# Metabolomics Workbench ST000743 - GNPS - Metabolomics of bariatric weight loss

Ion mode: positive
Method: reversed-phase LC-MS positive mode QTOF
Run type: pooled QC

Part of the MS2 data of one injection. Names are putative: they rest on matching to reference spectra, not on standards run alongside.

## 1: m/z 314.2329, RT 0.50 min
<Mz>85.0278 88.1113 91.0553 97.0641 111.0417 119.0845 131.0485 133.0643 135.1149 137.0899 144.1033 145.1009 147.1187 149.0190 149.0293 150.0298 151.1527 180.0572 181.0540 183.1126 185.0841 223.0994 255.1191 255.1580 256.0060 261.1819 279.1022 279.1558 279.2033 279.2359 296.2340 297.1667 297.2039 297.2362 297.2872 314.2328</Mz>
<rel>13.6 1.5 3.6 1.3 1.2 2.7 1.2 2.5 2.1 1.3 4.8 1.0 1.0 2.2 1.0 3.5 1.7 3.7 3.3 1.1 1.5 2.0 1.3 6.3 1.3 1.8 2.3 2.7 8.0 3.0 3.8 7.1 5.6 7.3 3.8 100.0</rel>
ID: Level 3: CAR 10:1 | C17H31NO4 | [M+H]+.
Fragment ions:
85.0278 C4H5O2+
88.1113 C5H14N+
91.0553 C7H7+
97.0641 C6H9O+
119.0845 C9H11+
131.0485 C9H7O+
133.0643 C9H9O+
145.1009 C11H13+
255.1580 C14H23O4+
297.2039 C17H29O4+
314.2328 precursor

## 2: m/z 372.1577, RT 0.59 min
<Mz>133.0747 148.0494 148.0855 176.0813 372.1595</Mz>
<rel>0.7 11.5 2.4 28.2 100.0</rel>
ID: C19H22ClN5O, seen as [M+H]+; assigned to Trazodone, O=c1n(CCCN2CCN(c3cccc(Cl)c3)CC2)nc2ccccn12. Class: Diazinanes. (p = 1.00).
Fragment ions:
148.0494 C7H6N3O+ from *Cn1nc2ccccn2c1=O
176.0813 C9H10N3O+ from *CCCn1nc2ccccn2c1=O
372.1595 precursor
Possible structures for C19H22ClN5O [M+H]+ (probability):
1.00 Trazodone, O=c1n(CCCN2CCN(c3cccc(Cl)c3)CC2)nc2ccccn12
0.00 other

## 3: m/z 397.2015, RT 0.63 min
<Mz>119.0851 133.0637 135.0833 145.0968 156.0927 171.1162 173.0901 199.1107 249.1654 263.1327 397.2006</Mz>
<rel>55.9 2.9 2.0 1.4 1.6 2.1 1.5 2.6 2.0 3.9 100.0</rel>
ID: Composition C24H29O5+; not identified further. (p = 0.96).
Fragment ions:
119.0851 C9H11+
133.0637 C9H9O+
199.1107 C14H15O+
397.2006 precursor
Possible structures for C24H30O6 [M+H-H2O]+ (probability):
0.21 Dimethyldibenzylidene sorbitol, Cc1ccc(C2OC3COC(c4ccc(C)c(C)c4)OC3C(C(O)CO)O2)cc1C
0.07 Cc1ccc(C)c(C2OC3COC(c4cc(C)ccc4C)OC3C(C(O)CO)O2)c1
0.72 other

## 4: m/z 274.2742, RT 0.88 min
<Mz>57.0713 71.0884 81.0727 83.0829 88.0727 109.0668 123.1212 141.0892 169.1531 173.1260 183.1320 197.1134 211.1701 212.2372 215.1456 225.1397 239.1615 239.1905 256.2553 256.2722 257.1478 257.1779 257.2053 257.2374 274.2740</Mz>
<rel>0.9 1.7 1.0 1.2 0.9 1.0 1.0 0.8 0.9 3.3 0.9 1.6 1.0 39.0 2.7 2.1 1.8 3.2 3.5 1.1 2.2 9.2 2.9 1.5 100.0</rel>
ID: Likely formula C16H35NO2 ([M+H]+, ion C16H36NO2+). (p = 0.90).
Fragment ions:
212.2372 C14H30N+
274.2740 precursor

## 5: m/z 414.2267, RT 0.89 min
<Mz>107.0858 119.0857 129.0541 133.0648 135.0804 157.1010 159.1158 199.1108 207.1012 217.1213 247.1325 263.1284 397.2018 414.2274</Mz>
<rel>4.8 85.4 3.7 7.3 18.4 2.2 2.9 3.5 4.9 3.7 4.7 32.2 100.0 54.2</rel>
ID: Composition C24H32NO5+; not identified further. (p = 0.99).
Fragment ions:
107.0858 C8H11+
119.0857 C9H11+
133.0648 C9H9O+
135.0804 C9H11O+
207.1012 C12H15O3+
247.1325 C15H19O3+
263.1284 C15H19O4+
397.2018 C24H29O5+
414.2274 precursor

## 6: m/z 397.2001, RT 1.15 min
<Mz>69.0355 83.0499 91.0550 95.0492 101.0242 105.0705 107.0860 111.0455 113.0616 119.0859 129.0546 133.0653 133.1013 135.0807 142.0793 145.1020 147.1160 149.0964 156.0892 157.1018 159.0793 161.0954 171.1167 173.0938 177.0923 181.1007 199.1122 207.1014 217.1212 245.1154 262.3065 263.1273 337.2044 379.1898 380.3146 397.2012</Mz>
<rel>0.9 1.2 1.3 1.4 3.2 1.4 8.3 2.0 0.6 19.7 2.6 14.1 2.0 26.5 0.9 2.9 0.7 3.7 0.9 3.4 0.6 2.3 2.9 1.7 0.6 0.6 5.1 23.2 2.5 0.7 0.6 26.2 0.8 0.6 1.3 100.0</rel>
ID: Tentative composition C24H29O5+. (p = 0.58).
Fragment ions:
83.0499 C5H7O+
91.0550 C7H7+
95.0492 C6H7O+
101.0242 C4H5O3+
105.0705 C8H9+
107.0860 C8H11+
119.0859 C9H11+
129.0546 C6H9O3+
133.0653 C9H9O+
133.1013 C10H13+
135.0807 C9H11O+
145.1020 C11H13+
149.0964 C10H13O+
157.1018 C12H13+
161.0954 C11H13O+
171.1167 C13H15+
199.1122 C14H15O+
207.1014 C12H15O3+
217.1212 C14H17O2+
263.1273 C15H19O4+
397.2012 precursor

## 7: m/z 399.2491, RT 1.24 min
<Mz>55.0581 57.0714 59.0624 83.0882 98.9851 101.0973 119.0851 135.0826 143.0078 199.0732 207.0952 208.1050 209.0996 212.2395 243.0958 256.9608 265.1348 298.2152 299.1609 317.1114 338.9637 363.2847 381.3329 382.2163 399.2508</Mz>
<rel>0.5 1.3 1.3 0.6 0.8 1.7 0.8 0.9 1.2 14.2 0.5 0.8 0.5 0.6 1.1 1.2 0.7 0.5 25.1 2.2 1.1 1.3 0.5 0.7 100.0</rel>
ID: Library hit: Tri(butoxyethyl)phosphate; C18H39O7P; [M+H]+; CCCCOCCOP(=O)(OCCOCCCC)OCCOCCCC. Alternative with the same formula: CCCCOC(C)OP(=O)(OC(C)OCCCC)OC(C)OCCCC. Belongs to Organic acids and derivatives / Organic phosphoric acids and derivatives.
Fragment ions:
98.9851 H4O4P+
199.0732 C6H16O5P+
299.1609 C12H28O6P+
399.2508 precursor

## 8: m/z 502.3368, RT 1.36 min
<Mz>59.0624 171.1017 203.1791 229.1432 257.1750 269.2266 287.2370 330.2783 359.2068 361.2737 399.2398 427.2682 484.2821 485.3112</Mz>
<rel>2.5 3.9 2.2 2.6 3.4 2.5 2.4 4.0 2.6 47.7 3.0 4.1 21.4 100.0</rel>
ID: Likely formula C26H44O8 ([M+NH4]+, ion C26H48NO8+). (p = 0.94).
Fragment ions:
361.2737 C23H37O3+
427.2682 C23H39O7+
485.3112 C26H45O8+
